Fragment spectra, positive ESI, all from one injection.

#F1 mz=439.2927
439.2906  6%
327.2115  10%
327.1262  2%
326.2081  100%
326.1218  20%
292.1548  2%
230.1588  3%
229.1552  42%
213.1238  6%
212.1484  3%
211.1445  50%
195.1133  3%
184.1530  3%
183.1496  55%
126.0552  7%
C22H39N4O5+; most likely C22H38N4O5 as [M+H]+. No structure assigned. Retention time: 177 s.
Annotated peaks: 126.0552: C6H8NO2+; 183.1496: C10H19N2O+; 211.1445: C11H19N2O2+; 213.1238: C10H17N2O3+; 229.1552: C11H21N2O3+; 326.2081: C16H28N3O4+; 439.2906: precursor
Structure candidates for C22H38N4O5 [M+H]+, most likely first: CC(C)CC(N)C(=O)N1CCCC1C(=O)N1CCCC1C(=O)NC(CC(C)C)C(=O)O (9%); CCC(C)C(N)C(=O)N1CCCC1C(=O)N1CCCC1C(=O)NC(CC(C)C)C(=O)O (in silico) (7%); CCC(C)C(NC(=O)C1CCCN1C(=O)C1CCCN1C(=O)C(N)CC(C)C)C(=O)O (in silico) (4%); CCC(C)C(N)C(=O)N1CCCC1C(=O)N1CCCC1C(=O)NC(C(=O)O)C(C)CC (in silico) (4%); not listed (76%)

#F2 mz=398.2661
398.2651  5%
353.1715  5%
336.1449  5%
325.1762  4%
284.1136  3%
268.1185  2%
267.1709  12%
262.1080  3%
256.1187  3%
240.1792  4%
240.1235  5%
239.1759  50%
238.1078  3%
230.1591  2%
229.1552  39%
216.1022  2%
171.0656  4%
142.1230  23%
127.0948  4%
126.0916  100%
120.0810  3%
Level 3: related to the [M+H]+ ion of diprotin A, CCC(C)C(N)C(=O)N1CCCC1C(=O)NC(C(=O)O)C(C)CC, with +C3H4O (+56.0262 Da). That gives C20H35N3O5 ([M+H]+). Treat the relationship as a lead only. Retention time: 178 s.
Annotated peaks: 126.0916: C7H12NO+; 142.1230: C8H16NO+; 229.1552: C11H21N2O3+; 239.1759: C13H23N2O2+; 267.1709: C14H23N2O3+; 398.2651: precursor

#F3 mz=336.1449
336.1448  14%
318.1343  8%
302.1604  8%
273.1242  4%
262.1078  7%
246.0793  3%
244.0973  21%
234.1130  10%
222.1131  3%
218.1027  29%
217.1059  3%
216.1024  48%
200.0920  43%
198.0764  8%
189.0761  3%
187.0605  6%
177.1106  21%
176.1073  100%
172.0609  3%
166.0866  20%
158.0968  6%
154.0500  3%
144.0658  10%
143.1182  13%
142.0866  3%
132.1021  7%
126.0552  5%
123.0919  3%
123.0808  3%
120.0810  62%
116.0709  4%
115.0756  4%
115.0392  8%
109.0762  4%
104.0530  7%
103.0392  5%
Ion formula C17H22NO6+; adduct and structure open. Retention time: 179 s.
Annotated peaks: 103.0392: C4H7O3+; 115.0392: C5H7O3+; 126.0552: C6H8NO2+; 132.1021: C6H14NO2+; 144.0658: C6H10NO3+; 158.0968: C11H12N+; 166.0866: C9H12NO2+; 176.1073: C11H14NO+; 187.0605: C8H11O5+; 198.0764: C9H12NO4+; 200.0920: C9H14NO4+; 216.1024: C13H14NO2+; 218.1027: C9H16NO5+; 234.1130: C13H16NO3+; 244.0973: C14H14NO3+ loss of C3H8O3; 262.1078: C14H16NO4+ loss of C3H6O2; 318.1343: C17H20NO5+ loss of H2O; 336.1448: precursor

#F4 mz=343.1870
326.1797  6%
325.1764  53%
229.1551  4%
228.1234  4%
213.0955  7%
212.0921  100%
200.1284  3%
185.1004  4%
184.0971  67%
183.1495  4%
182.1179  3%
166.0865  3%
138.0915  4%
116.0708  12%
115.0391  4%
C16H27N2O6+; most likely C16H26N2O6 as [M+H]+. No structure assigned. Retention time: 180 s.
Annotated peaks: 116.0708: C5H10NO2+; 184.0971: C9H14NO3+; 212.0921: C10H14NO4+; 229.1551: C11H21N2O3+; 325.1764: C16H25N2O5+ loss of H2O
Structure candidates for C16H26N2O6 [M+H]+, most likely first: CCC(C)C(NC(=O)C1CCCN1C(=O)CCCC(=O)O)C(=O)O (in silico) (7%); CC(C)CC(NC(=O)C1CCCN1C(=O)CCCC(=O)O)C(=O)O (in silico) (5%); not listed (88%)

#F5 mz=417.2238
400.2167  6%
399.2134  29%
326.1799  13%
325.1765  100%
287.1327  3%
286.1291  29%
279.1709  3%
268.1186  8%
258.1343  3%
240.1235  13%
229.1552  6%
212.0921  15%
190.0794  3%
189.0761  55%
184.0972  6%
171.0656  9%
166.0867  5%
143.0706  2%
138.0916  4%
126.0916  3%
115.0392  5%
C19H33N2O8+; most likely C19H32N2O8 as [M+H]+. No structure assigned. Retention time: 181 s.
Annotated peaks: 115.0392: C5H7O3+; 138.0916: C8H12NO+; 166.0867: C9H12NO2+; 171.0656: C8H11O4+; 184.0972: C9H14NO3+; 189.0761: C8H13O5+; 212.0921: C10H14NO4+; 229.1552: C11H21N2O3+; 240.1235: C12H18NO4+; 268.1186: C13H18NO5+; 286.1291: C13H20NO6+; 325.1765: C16H25N2O5+ loss of C3H8O3; 399.2134: C19H31N2O7+ loss of H2O

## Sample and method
Organism or sample type: Bacillus sp. YR335
MS platform: Q Exactive
Run details: strain: Bacillus sp. YR335; material: culture supernatant; medium: R2A; extract: methanol-water (1:1); method: C18 reverse phase, positive mode, Q Exactive
Data set: Populus trees 153 microbial isolates
